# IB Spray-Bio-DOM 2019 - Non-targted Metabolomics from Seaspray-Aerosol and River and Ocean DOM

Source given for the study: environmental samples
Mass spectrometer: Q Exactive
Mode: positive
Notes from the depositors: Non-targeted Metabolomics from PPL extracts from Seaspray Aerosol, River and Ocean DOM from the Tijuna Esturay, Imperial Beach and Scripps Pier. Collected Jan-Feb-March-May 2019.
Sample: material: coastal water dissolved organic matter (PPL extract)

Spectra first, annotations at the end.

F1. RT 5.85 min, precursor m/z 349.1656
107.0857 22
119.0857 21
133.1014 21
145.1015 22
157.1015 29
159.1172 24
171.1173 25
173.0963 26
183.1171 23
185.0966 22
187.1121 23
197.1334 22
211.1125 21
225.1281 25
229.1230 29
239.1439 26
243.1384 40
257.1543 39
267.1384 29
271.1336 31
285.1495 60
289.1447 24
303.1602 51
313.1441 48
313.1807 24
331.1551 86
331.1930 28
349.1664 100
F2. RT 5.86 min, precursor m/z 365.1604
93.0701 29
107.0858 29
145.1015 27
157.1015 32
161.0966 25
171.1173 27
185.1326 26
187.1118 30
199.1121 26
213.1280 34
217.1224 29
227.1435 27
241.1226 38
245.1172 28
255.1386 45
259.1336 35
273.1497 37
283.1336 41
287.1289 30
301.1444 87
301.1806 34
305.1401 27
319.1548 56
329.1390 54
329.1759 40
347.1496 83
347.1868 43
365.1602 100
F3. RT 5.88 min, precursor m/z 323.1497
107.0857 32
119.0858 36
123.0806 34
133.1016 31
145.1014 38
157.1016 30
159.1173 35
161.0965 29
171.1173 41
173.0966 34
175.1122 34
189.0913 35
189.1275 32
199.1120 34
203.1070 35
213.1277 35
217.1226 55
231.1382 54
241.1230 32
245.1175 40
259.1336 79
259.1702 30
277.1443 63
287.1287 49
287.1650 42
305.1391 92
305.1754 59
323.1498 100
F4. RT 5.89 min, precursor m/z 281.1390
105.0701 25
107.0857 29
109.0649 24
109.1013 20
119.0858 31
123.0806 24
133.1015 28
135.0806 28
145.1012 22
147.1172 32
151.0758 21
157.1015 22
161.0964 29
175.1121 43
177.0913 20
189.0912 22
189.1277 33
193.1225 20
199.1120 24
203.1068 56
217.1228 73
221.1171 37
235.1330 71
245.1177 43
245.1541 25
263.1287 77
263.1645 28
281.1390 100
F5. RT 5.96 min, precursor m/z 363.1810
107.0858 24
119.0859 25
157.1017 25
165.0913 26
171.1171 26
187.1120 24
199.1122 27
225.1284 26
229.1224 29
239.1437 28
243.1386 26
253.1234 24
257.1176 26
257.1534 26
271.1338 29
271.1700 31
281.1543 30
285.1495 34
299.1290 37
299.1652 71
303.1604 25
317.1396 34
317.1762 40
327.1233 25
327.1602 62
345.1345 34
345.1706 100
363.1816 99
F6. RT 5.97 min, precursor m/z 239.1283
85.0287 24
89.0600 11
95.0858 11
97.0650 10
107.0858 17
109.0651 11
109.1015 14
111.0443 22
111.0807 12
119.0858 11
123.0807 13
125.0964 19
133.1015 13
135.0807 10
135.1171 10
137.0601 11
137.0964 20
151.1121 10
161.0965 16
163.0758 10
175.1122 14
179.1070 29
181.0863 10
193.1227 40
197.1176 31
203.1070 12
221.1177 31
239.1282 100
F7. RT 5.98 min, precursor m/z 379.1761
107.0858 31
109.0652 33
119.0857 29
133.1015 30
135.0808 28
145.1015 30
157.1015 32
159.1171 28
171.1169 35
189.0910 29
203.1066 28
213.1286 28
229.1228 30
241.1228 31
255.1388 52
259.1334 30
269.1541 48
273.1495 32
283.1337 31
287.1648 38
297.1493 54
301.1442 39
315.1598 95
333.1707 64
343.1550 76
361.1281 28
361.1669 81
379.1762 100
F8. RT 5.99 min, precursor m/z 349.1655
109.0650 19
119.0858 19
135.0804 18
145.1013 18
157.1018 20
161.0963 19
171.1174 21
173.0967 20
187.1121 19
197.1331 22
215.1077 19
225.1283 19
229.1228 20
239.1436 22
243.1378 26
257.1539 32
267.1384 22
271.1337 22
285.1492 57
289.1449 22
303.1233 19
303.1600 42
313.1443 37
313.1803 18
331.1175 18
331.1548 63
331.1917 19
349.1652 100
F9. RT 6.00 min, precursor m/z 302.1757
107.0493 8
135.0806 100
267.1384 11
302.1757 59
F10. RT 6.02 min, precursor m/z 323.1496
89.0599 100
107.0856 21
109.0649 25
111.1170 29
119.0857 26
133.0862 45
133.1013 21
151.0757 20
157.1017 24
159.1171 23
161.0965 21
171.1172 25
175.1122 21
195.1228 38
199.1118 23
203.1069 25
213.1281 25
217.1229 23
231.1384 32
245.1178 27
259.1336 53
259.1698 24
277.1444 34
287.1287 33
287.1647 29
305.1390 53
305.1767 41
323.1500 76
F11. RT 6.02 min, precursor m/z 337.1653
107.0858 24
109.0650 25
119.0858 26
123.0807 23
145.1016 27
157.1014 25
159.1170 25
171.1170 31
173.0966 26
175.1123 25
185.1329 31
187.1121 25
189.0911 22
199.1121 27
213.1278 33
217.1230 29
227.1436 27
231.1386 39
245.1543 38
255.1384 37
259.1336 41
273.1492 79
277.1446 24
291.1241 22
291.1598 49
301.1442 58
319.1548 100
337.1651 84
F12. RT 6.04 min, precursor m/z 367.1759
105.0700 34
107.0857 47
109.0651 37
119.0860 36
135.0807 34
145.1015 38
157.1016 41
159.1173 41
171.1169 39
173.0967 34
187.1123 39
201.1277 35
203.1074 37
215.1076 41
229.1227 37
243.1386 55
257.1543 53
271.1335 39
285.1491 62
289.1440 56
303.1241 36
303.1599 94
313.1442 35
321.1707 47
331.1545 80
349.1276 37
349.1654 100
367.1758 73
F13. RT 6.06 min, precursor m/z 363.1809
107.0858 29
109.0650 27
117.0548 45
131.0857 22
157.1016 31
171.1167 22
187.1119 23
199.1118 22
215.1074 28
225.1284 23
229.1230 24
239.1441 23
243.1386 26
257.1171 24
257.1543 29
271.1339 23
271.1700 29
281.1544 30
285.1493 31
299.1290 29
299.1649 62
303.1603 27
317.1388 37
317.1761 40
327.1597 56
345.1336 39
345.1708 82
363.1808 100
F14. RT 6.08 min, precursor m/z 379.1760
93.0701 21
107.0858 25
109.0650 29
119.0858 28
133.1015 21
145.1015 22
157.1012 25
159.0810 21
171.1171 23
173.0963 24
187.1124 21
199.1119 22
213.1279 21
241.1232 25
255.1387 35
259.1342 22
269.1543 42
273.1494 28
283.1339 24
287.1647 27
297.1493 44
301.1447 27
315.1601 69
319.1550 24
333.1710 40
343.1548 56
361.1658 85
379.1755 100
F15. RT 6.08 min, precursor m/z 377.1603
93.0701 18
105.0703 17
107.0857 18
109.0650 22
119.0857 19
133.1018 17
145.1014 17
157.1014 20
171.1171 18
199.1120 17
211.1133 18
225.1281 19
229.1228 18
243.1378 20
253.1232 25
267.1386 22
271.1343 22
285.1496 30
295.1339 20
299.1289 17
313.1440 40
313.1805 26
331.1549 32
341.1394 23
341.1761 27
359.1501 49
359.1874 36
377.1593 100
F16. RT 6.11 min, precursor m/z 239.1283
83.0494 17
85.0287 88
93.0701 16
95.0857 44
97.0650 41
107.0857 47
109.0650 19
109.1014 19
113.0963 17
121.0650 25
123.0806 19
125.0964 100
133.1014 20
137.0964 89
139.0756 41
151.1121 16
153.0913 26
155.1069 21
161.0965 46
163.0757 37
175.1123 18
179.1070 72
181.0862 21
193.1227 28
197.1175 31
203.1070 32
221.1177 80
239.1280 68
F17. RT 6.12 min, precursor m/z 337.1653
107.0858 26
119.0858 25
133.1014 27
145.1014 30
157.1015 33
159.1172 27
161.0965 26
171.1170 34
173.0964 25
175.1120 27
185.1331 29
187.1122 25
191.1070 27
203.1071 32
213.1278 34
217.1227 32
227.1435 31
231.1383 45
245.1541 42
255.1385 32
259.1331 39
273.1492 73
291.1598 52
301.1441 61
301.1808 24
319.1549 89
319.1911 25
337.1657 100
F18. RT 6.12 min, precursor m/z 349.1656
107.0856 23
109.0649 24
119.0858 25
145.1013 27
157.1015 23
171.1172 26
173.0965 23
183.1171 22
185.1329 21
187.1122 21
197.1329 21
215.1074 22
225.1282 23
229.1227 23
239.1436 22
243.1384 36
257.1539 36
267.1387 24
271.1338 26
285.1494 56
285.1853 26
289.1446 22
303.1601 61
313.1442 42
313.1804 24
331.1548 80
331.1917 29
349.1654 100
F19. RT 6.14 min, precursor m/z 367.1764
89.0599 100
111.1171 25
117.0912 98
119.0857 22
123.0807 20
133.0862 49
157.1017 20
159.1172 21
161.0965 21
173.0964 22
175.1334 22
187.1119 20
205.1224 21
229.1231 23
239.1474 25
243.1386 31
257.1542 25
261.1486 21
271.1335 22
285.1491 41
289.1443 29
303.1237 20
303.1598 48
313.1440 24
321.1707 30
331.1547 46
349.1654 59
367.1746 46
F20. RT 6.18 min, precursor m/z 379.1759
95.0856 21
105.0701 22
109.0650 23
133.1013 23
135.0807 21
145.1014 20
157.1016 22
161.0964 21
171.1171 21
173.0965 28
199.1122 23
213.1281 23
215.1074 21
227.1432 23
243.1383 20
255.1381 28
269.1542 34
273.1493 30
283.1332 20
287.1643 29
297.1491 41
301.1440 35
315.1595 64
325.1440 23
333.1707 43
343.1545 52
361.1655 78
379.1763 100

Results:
F1 (349.1656): Ion formula C19H25O6+; adduct and structure open.
F2 (365.1604): Ion C19H25O7+, likely [M+H]+ of C19H24O7; structure open.
F3 (323.1497): Ion formula C17H23O6+; adduct and structure open.
F4 (281.1390): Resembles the [M+H]+ spectrum of Burrodin (C=C1C(=O)OC2CC(C)C3C(O)CC(=O)C3(C)CC12, m/z 265.1434); the precursor differs by +O. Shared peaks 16, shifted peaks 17. That gives C15H20O5 ([M+H]+). The link is tentative.
F5 (363.1810): Ion formula C20H27O6+; adduct and structure open.
F6 (239.1283): Ion C13H19O4+, likely [M+H]+ of C13H18O4; structure open.
F7 (379.1761): Ion C20H27O7+, likely [M+H]+ of C20H26O7; structure open.
F8 (349.1655): Ion formula C19H25O6+; adduct and structure open.
F9 (302.1757): Ion formula C18H24NO3+; adduct and structure open. Likely class: Benzene and substituted derivatives.
F10 (323.1496): Ion C17H23O6+, likely [M+H]+ of C17H22O6; structure open.
F11 (337.1653): Ion C18H25O6+, likely [M+H]+ of C18H24O6; structure open.
F12 (367.1759): Ion formula C19H27O7+; adduct and structure open.
F13 (363.1809): Ion formula C20H27O6+; adduct and structure open.
F14 (379.1760): Ion C20H27O7+, likely [M+H]+ of C20H26O7; structure open.
F15 (377.1603): Ion formula C20H25O7+; adduct and structure open.
F16 (239.1283): Ion C13H19O4+, likely [M+H]+ of C13H18O4; structure open.
F17 (337.1653): Ion C18H25O6+, likely [M+H]+ of C18H24O6; structure open.
F18 (349.1656): Ion formula C19H25O6+; adduct and structure open.
F19 (367.1764): Ion formula C19H27O7+; adduct and structure open.
F20 (379.1759): Ion C20H27O7+, likely [M+H]+ of C20H26O7; structure open.
